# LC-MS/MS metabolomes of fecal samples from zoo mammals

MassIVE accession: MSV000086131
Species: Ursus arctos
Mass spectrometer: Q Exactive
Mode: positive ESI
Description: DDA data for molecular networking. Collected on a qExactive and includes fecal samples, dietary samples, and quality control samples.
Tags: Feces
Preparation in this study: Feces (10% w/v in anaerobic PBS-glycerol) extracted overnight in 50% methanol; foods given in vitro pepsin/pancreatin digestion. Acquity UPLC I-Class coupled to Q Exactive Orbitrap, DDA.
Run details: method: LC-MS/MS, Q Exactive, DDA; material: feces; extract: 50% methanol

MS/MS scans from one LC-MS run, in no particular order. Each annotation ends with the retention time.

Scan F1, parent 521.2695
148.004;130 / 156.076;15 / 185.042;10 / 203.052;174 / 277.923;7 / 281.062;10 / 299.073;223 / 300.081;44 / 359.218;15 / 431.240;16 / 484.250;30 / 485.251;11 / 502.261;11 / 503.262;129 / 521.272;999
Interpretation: C26H42NaO9+; most likely C26H42O9 as [M+Na]+. No structure assigned. Estimated probability 0.95. RT 5.0 min.
Annotated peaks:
185.042 C6H10NaO5+
203.052 C6H12NaO6+
281.062 C11H14NaO7+
299.073 C11H16NaO8+
359.218 C20H32NaO4+
431.240 C23H36NaO6+ loss of C3H6O3
503.262 C26H40NaO8+ loss of H2O
521.272 C26H42NaO9+ precursor

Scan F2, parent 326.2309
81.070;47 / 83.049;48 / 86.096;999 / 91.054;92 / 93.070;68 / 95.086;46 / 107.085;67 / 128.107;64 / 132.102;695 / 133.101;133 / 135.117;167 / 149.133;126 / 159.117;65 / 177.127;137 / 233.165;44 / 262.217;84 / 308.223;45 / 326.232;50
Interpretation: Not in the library, but it fragments like JA-L-Ile (CCC=CCC1C(=O)CCC1CC(=O)NC(C(=O)O)C(C)CC) offset by +2.0157 = +H2. 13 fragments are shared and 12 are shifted. Likely C18H31NO4, observed as [M+H]+. The link is tentative. RT 5.1 min.
Annotated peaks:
81.070 C6H9+
83.049 C5H7O+
86.096 C5H12N+
91.054 C7H7+
93.070 C7H9+
95.086 C7H11+
107.085 C8H11+
128.107 C7H14NO+
132.102 C6H14NO2+
133.101 C10H13+
135.117 C10H15+
149.133 C11H17+
177.127 C12H17O+
262.217 C17H28NO+ loss of CH2O2 + H2O
308.223 C18H30NO3+ loss of H2O
326.232 C18H32NO4+ precursor

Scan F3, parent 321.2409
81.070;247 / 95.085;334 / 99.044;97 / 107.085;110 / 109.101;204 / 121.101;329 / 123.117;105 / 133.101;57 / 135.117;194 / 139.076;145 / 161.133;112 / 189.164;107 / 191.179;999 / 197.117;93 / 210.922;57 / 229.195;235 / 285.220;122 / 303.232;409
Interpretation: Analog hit: Sclareolide | CC1(C)CCCC2(C)C1CCC1(C)OC(=O)CC12 | [M+H]+ | delta +70.0419 | +C4H6O. 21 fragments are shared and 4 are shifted. Ion C20H33O3+, neutral C20H32O3. The link is tentative. RT 6.0 min.
Annotated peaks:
81.070 C6H9+
95.085 C7H11+
107.085 C8H11+
109.101 C8H13+
121.101 C9H13+
123.117 C9H15+
133.101 C10H13+
135.117 C10H15+
139.076 C8H11O2+
161.133 C12H17+
189.164 C14H21+
191.179 C14H23+
197.117 C11H17O3+
285.220 C20H29O+ loss of 2 H2O
303.232 C20H31O2+ loss of H2O

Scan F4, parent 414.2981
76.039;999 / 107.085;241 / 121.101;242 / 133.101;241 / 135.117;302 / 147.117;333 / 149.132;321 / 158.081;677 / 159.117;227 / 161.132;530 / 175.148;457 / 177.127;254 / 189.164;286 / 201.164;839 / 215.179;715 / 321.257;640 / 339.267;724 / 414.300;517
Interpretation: Level 2: Glycoursodeoxycholic acid | C26H43NO5 | [M+H-2H2O]+ | CC(CCC(=O)NCC(=O)O)C1CCC2C3C(O)CC4CC(O)CCC4(C)C3CCC12C. Class: Lipids and lipid-like molecules / Steroids and steroid derivatives. RT 5.7 min.
Annotated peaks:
76.039 C2H6NO2+
107.085 C8H11+
121.101 C9H13+
133.101 C10H13+
135.117 C10H15+
147.117 C11H15+
149.132 C11H17+
158.081 C7H12NO3+ (piece *C(C)CCC(=O)NCC(=O)O)
159.117 C12H15+
161.132 C12H17+
175.148 C13H19+
177.127 C12H17O+
189.164 C14H21+
201.164 C15H21+
215.179 C16H23+
321.257 C24H33+ loss of C2H7NO3
339.267 C24H35O+ loss of C2H5NO2
414.300 C26H40NO3+ precursor

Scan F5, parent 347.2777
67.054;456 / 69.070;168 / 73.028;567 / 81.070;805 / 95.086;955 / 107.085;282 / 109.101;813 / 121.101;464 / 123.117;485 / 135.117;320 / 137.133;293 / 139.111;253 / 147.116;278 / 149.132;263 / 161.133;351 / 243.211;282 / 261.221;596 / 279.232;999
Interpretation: C19H39O5+; most likely C19H38O5 as [M+H]+. No structure assigned. Class: Fatty Acyls. Estimated probability 0.96. RT 5.7 min.
Possible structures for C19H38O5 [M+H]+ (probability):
4% methyl 9,10,18-trihydroxyoctadecanoate, COC(=O)CCCCCCCC(O)C(O)CCCCCCCCO
4% 9,18-dihydroxy-10-methoxyoctadecanoic acid, COC(CCCCCCCCO)C(O)CCCCCCCC(=O)O
4% 10,18-dihydroxy-9-methoxyoctadecanoic acid, COC(CCCCCCCC(=O)O)C(O)CCCCCCCCO
88% something else
Annotated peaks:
67.054 C5H7+
69.070 C5H9+
73.028 C3H5O2+
81.070 C6H9+
95.086 C7H11+
107.085 C8H11+
109.101 C8H13+
121.101 C9H13+
123.117 C9H15+
135.117 C10H15+
137.133 C10H17+
139.111 C9H15O+
147.116 C11H15+
149.132 C11H17+
161.133 C12H17+
243.211 C18H27+
261.221 C18H29O+ loss of CH10O4
279.232 C18H31O2+ loss of CH8O3

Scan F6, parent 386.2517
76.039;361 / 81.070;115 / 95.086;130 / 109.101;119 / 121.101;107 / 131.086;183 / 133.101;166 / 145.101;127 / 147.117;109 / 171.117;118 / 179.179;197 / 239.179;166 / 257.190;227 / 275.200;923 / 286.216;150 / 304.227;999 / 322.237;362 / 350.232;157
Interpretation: C20H36NO6+; most likely C20H35NO6 as [M+H]+. No structure assigned. Class: Carboxylic acids and derivatives. Estimated probability 0.95. RT 5.0 min.
Annotated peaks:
76.039 C2H6NO2+
81.070 C6H9+
95.086 C7H11+
109.101 C8H13+
121.101 C9H13+
131.086 C10H11+
133.101 C10H13+
145.101 C11H13+
147.117 C11H15+
171.117 C13H15+
179.179 C13H23+
239.179 C18H23+
257.190 C18H25O+
275.200 C18H27O2+
286.216 C19H28NO+
304.227 C19H30NO2+ loss of CH6O4
322.237 C19H32NO3+ loss of CH2O2 + H2O
350.232 C20H32NO4+ loss of 2 H2O

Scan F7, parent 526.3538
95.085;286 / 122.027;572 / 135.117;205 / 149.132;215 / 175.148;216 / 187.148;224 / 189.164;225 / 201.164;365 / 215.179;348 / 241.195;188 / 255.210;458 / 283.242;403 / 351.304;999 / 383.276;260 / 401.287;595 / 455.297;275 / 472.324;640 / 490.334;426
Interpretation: Ion formula C29H52NO5S+; adduct and structure open. Class: Steroids and steroid derivatives. Estimated probability 1.00. RT 5.2 min.
Annotated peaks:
95.085 C7H11+
122.027 C3H8NO2S+
135.117 C10H15+
149.132 C11H17+
175.148 C13H19+
187.148 C14H19+
189.164 C14H21+
201.164 C15H21+
215.179 C16H23+
241.195 C18H25+
255.210 C19H27+
283.242 C21H31+
351.304 C26H39+
383.276 C26H39S+
401.287 C26H41OS+
455.297 C29H43O2S+ loss of H9NO3
472.324 C29H46NO2S+ loss of 3 H2O
490.334 C29H48NO3S+ loss of 2 H2O

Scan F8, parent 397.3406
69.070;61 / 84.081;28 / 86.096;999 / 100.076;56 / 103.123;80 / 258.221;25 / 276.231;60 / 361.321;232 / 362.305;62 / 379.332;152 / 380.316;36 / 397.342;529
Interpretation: C23H45N2O3+; most likely C23H44N2O3 as [M+H]+. No structure assigned. Estimated probability 0.76. RT 5.2 min.
Annotated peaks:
69.070 C5H9+
86.096 C5H12N+
100.076 C5H10NO+
103.123 C5H15N2+
361.321 C23H41N2O+ loss of 2 H2O
362.305 C23H40NO2+ loss of H2O + NH3
379.332 C23H43N2O2+ loss of H2O
397.342 C23H45N2O3+ precursor

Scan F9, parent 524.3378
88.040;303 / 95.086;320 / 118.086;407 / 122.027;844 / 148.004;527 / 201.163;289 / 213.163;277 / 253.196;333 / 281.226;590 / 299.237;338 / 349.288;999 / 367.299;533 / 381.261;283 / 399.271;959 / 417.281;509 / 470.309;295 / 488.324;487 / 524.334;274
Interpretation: Ion formula C29H50NO5S+; adduct and structure open. Class: Steroids and steroid derivatives. Estimated probability 0.99. RT 5.2 min.
Annotated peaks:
88.040 C3H6NO2+
95.086 C7H11+
118.086 C5H12NO2+
122.027 C3H8NO2S+
201.163 C15H21+
213.163 C16H21+
281.226 C21H29+
299.237 C21H31O+
349.288 C26H37+
367.299 C26H39O+
381.261 C26H37S+
399.271 C26H39OS+
417.281 C26H41O2S+
470.309 C29H44NO2S+ loss of 3 H2O
524.334 C29H50NO5S+ precursor

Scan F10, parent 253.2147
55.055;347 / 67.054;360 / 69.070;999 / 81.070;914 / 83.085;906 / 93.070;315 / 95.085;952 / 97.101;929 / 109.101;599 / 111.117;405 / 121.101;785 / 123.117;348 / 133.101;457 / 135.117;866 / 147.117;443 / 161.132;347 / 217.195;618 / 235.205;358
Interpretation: Ion formula C16H29O2+; adduct and structure open. Class: Fatty Acyls. Estimated probability 1.00. RT 5.1 min.
Annotated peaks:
55.055 C4H7+
67.054 C5H7+
69.070 C5H9+
81.070 C6H9+
83.085 C6H11+
93.070 C7H9+
95.085 C7H11+
97.101 C7H13+
109.101 C8H13+
111.117 C8H15+
121.101 C9H13+
123.117 C9H15+
133.101 C10H13+
135.117 C10H15+
217.195 C16H25+ loss of 2 H2O
235.205 C16H27O+ loss of H2O

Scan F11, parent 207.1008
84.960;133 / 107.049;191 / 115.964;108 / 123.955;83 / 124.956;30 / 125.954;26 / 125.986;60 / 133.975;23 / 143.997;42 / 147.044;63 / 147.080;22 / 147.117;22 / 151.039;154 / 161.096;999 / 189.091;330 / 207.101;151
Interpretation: C12H15O3+; most likely C12H14O3 as [M+H]+. No structure assigned. Estimated probability 0.94. RT 5.2 min.
Possible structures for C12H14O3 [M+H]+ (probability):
9% CCCCC1OC(=O)c2cccc(O)c21
9% Dihydrosenkyunolide C, CCCCC1OC(=O)c2ccc(O)cc21
7% CCCCC1OC(=O)c2c(O)cccc21
75% something else
Annotated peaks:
107.049 C7H7O+
147.044 C9H7O2+ loss of C3H8O
151.039 C8H7O3+ loss of C4H8
161.096 C11H13O+ loss of CH2O2
189.091 C12H13O2+ loss of H2O
207.101 C12H15O3+ precursor

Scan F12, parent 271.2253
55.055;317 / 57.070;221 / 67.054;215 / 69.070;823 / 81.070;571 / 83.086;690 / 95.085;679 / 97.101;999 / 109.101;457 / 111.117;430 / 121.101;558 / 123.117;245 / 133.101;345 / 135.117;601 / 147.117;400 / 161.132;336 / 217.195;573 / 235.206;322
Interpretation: Level 3: related to the [M+H]+ ion of 16-hydroxypalmitic acid, O=C(O)CCCCCCCCCCCCCCCO, with -H2 (-2.0157 Da). (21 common, 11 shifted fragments) Ion C16H31O3+, neutral C16H30O3. Most simply two fewer hydrogens (one more ring or double bond), position undetermined. The scaffold is a hypothesis. RT 5.1 min.
Annotated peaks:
55.055 C4H7+
57.070 C4H9+
67.054 C5H7+
69.070 C5H9+
81.070 C6H9+
83.086 C6H11+
95.085 C7H11+
97.101 C7H13+
109.101 C8H13+
111.117 C8H15+
121.101 C9H13+
123.117 C9H15+
133.101 C10H13+
135.117 C10H15+
147.117 C11H15+
217.195 C16H25+ loss of 3 H2O
235.206 C16H27O+ loss of 2 H2O

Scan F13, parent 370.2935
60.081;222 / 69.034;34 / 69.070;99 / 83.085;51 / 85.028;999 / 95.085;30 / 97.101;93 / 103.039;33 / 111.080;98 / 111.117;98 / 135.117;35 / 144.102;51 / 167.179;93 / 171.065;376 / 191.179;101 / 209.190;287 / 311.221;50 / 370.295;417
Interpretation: Fragments are those of a acylcarnitine. Mass fits CAR 14:1, C21H39NO4, as [M+H]+. RT 5.8 min.
Annotated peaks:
60.081 C3H10N+
69.070 C5H9+
83.085 C6H11+
85.028 C4H5O2+
97.101 C7H13+
111.080 C7H11O+
111.117 C8H15+
144.102 C7H14NO2+
167.179 C12H23+
171.065 C8H11O4+
191.179 C14H23+
209.190 C14H25O+
311.221 C18H31O4+ loss of C3H9N
370.295 C21H40NO4+ precursor

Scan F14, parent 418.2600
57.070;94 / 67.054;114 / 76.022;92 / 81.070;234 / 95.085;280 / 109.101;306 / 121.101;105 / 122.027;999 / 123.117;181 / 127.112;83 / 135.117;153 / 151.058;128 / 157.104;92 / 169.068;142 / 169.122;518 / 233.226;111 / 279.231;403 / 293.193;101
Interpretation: C21H40NO5S+; most likely C21H39NO5S as [M+H]+. No structure assigned. Estimated probability 0.95. RT 5.3 min.
Annotated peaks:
57.070 C4H9+
67.054 C5H7+
76.022 C2H6NS+
81.070 C6H9+
95.085 C7H11+
109.101 C8H13+
121.101 C9H13+
122.027 C3H8NO2S+
123.117 C9H15+
127.112 C8H15O+
135.117 C10H15+
151.058 C9H11S+
157.104 C9H17S+
169.068 C9H13OS+
169.122 C10H17O2+
233.226 C17H29+
279.231 C18H31O2+
293.193 C18H29OS+

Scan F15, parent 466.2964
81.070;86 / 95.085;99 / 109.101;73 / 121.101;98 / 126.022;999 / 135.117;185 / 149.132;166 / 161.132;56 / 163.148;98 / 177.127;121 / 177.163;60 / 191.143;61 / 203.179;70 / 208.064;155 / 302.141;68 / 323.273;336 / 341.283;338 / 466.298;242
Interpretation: Ion formula C26H44NO4S+; adduct and structure open. Class: Steroids and steroid derivatives. Estimated probability 1.00. RT 6.0 min.
Annotated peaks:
81.070 C6H9+
95.085 C7H11+
109.101 C8H13+
121.101 C9H13+
126.022 C2H8NO3S+
135.117 C10H15+
149.132 C11H17+
161.132 C12H17+
163.148 C12H19+
177.127 C12H17O+
177.163 C13H21+
191.143 C13H19O+
203.179 C15H23+
208.064 C7H14NO4S+
302.141 C14H24NO4S+
323.273 C24H35+
341.283 C24H37O+
466.298 C26H44NO4S+ precursor

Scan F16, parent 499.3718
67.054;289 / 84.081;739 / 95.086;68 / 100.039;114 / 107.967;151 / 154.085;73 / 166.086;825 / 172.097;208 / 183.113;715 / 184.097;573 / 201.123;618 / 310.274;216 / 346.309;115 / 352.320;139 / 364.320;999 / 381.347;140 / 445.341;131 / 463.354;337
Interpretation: C27H51N2O6+; most likely C27H50N2O6 as [M+H]+. No structure assigned. Estimated probability 0.91. RT 5.9 min.
Annotated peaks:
67.054 C5H7+
84.081 C5H10N+
95.086 C7H11+
100.039 C4H6NO2+
154.085 C8H12NO2+
166.086 C9H12NO2+
172.097 C8H14NO3+
183.113 C9H15N2O2+
184.097 C9H14NO3+
201.123 C9H17N2O3+
310.274 C19H36NO2+
352.320 C22H42NO2+
364.320 C23H42NO2+
381.347 C23H45N2O2+
445.341 C27H45N2O3+ loss of 3 H2O
463.354 C27H47N2O4+ loss of 2 H2O

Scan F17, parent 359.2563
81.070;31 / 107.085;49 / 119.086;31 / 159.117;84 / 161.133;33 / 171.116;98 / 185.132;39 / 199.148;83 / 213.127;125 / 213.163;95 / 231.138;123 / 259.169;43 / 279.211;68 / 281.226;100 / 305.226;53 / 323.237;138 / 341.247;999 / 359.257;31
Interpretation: Level 2: C23H38O5 | [M+H-2H2O]+ | C1(C(C)CC(=O)O)CCC2C3C(O)CC4CC(O)CCC4(C)C3CC(O)C12C. RT 5.2 min.
Annotated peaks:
107.085 C8H11+
119.086 C9H11+
159.117 C12H15+
161.133 C12H17+
171.116 C13H15+
185.132 C14H17+
199.148 C15H19+
213.127 C15H17O+
213.163 C16H21+
231.138 C15H19O2+
259.169 C17H23O2+
279.211 C21H27+ loss of C2H8O3
281.226 C21H29+ loss of C2H6O3
305.226 C23H29+ loss of 3 H2O
323.237 C23H31O+ loss of 2 H2O
341.247 C23H33O2+ loss of H2O
359.257 C23H35O3+ precursor

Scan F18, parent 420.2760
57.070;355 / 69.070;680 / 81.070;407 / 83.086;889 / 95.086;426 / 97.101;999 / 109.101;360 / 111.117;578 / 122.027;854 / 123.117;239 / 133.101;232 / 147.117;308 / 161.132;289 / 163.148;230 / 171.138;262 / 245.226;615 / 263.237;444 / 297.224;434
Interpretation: C21H42NO5S+; most likely C21H41NO5S as [M+H]+. No structure assigned. Estimated probability 0.98. RT 5.2 min.
Annotated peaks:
57.070 C4H9+
69.070 C5H9+
81.070 C6H9+
83.086 C6H11+
95.086 C7H11+
97.101 C7H13+
109.101 C8H13+
111.117 C8H15+
122.027 C3H8NO2S+
123.117 C9H15+
133.101 C10H13+
147.117 C11H15+
161.132 C12H17+
163.148 C12H19+
171.138 C10H19O2+
245.226 C18H29+
263.237 C18H31O+
297.224 C18H33OS+

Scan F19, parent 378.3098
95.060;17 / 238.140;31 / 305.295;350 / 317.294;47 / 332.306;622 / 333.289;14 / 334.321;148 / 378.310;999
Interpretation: C22H40N3O2+; most likely C22H39N3O2 as [M+H]+. No structure assigned. Class: Carboxylic acids and derivatives. Estimated probability 0.93. RT 5.6 min.
Possible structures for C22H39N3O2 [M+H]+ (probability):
19% CCCCCCCCCCCCCCCC1NC(C(=O)O)Cc2[nH]cnc21 (in silico)
81% something else
Annotated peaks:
305.295 C20H37N2+ loss of C2H3NO2
317.294 C21H37N2+ loss of CH3NO2
332.306 C21H38N3+ loss of CH2O2
334.321 C21H40N3+ loss of CO2
378.310 C22H40N3O2+ precursor

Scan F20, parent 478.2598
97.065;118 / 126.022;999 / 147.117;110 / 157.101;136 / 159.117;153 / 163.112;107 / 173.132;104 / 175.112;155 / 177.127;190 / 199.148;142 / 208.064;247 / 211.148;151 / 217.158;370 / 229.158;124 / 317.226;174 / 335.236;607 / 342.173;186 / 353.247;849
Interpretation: Level 3: related to the [M+H-2H2O]+ ion of taurohyocholic acid, CC(CCC(=O)NCCS(=O)(=O)O)C1CCC2C3C(O)C(O)C4CC(O)CCC4(C)C3CCC12C, with -H2 (-2.0157 Da). 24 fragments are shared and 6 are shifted. Ion formula C26H40NO5S+. The link is tentative. RT 5.2 min.
Annotated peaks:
126.022 C2H8NO3S+
147.117 C11H15+
157.101 C12H13+
159.117 C12H15+
163.112 C11H15O+
173.132 C13H17+
175.112 C12H15O+
177.127 C12H17O+
199.148 C15H19+
208.064 C7H14NO4S+
211.148 C16H19+
317.226 C24H29+
335.236 C24H31O+
353.247 C24H33O2+

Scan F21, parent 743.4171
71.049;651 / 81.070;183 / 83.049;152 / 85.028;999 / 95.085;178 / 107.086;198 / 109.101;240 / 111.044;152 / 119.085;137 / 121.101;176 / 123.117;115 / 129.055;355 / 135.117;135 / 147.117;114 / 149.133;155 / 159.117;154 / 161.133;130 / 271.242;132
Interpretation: Ion formula C38H63O14+; adduct and structure open. Class: Prenol lipids. Estimated probability 0.94. RT 5.3 min.
Annotated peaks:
71.049 C4H7O+
81.070 C6H9+
83.049 C5H7O+
85.028 C4H5O2+
95.085 C7H11+
107.086 C8H11+
109.101 C8H13+
111.044 C6H7O2+
119.085 C9H11+
121.101 C9H13+
123.117 C9H15+
129.055 C6H9O3+
135.117 C10H15+
147.117 C11H15+
149.133 C11H17+
159.117 C12H15+
161.133 C12H17+
271.242 C20H31+

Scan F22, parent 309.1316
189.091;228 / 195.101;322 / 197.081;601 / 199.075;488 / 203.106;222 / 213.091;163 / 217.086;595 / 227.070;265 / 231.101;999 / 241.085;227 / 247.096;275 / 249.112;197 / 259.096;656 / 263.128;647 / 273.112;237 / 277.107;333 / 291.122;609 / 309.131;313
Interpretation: C16H21O6+; most likely C16H20O6 as [M+H]+. No structure assigned. Class: Prenol lipids. Estimated probability 0.97. RT 5.2 min.
Possible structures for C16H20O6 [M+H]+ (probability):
30% COC1=C(OC)C(=O)C(CCC2(C)CCC(=O)O2)=C(C)C1=O
17% COC1=C(OC)C(=O)C(CC=C(C)CCC(=O)O)=C(C)C1=O
9% COCC12C(=O)C(OC)=CC(=O)C1CC=C(C)C2CC(=O)O
4% C=CCC1=C(C(C)(C)CC(=O)O)C(=O)C(OC)=C(OC)C1=O
40% something else
Annotated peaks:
189.091 C12H13O2+
195.101 C11H15O3+
197.081 C10H13O4+
199.075 C13H11O2+
203.106 C13H15O2+
213.091 C14H13O2+ loss of C2H8O4
217.086 C13H13O3+ loss of C3H8O3
227.070 C14H11O3+ loss of C2H10O3
231.101 C14H15O3+ loss of C2H6O3
241.085 C15H13O3+ loss of CH8O3
247.096 C14H15O4+ loss of C2H6O2
249.112 C14H17O4+ loss of C2H4O2
259.096 C15H15O4+ loss of CH6O2
263.128 C15H19O4+ loss of CH2O2
273.112 C16H17O4+ loss of 2 H2O
277.107 C15H17O5+ loss of CH4O
291.122 C16H19O5+ loss of H2O
309.131 C16H21O6+ precursor

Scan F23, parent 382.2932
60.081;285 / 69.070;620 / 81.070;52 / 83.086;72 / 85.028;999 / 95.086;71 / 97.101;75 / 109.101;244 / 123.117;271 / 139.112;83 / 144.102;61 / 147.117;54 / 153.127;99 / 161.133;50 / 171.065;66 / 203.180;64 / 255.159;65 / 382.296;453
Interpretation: Ion formula C22H40NO4+; adduct and structure open. Estimated probability 1.00. RT 5.7 min.
Annotated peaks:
60.081 C3H10N+
69.070 C5H9+
81.070 C6H9+
83.086 C6H11+
85.028 C4H5O2+
95.086 C7H11+
97.101 C7H13+
109.101 C8H13+
123.117 C9H15+
139.112 C9H15O+
144.102 C7H14NO2+
147.117 C11H15+
153.127 C10H17O+
161.133 C12H17+
171.065 C8H11O4+
203.180 C15H23+
255.159 C14H23O4+
382.296 C22H40NO4+ precursor

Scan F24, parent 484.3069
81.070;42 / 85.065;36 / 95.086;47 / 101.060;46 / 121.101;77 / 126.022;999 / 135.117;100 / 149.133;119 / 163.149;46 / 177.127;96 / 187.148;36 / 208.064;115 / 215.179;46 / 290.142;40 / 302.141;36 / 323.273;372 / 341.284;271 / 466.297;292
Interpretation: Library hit: Taurolithocholic acid; C26H45NO5S; [M+H]+; CC(CCC(=O)NCCS(=O)(=O)O)C1CCC2C3CCC4CC(O)CCC4(C)C3CCC12C. Belongs to Steroids and steroid derivatives. RT 6.0 min.
Annotated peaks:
81.070 C6H9+
85.065 C5H9O+
95.086 C7H11+
121.101 C9H13+
126.022 C2H8NO3S+
135.117 C10H15+
149.133 C11H17+
163.149 C12H19+
177.127 C12H17O+
187.148 C14H19+
208.064 C7H14NO4S+ (piece *C(C)CCC(=O)NCCS(=O)(=O)O)
215.179 C16H23+
290.142 C13H24NO4S+
302.141 C14H24NO4S+
323.273 C24H35+
341.284 C24H37O+
466.297 C26H44NO4S+ loss of H2O

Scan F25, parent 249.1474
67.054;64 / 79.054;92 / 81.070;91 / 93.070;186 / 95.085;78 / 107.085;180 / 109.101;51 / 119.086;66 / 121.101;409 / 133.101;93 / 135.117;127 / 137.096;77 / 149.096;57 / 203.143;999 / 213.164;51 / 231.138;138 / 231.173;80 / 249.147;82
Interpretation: C15H21O3+; most likely C15H20O3 as [M+H]+. No structure assigned. Estimated probability 0.86. RT 5.0 min.
Annotated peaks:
67.054 C5H7+
79.054 C6H7+
81.070 C6H9+
93.070 C7H9+
95.085 C7H11+
107.085 C8H11+
109.101 C8H13+
119.086 C9H11+
121.101 C9H13+
133.101 C10H13+
135.117 C10H15+
137.096 C9H13O+
149.096 C10H13O+
203.143 C14H19O+ loss of CH2O2
231.138 C15H19O2+ loss of H2O
249.147 C15H21O3+ precursor
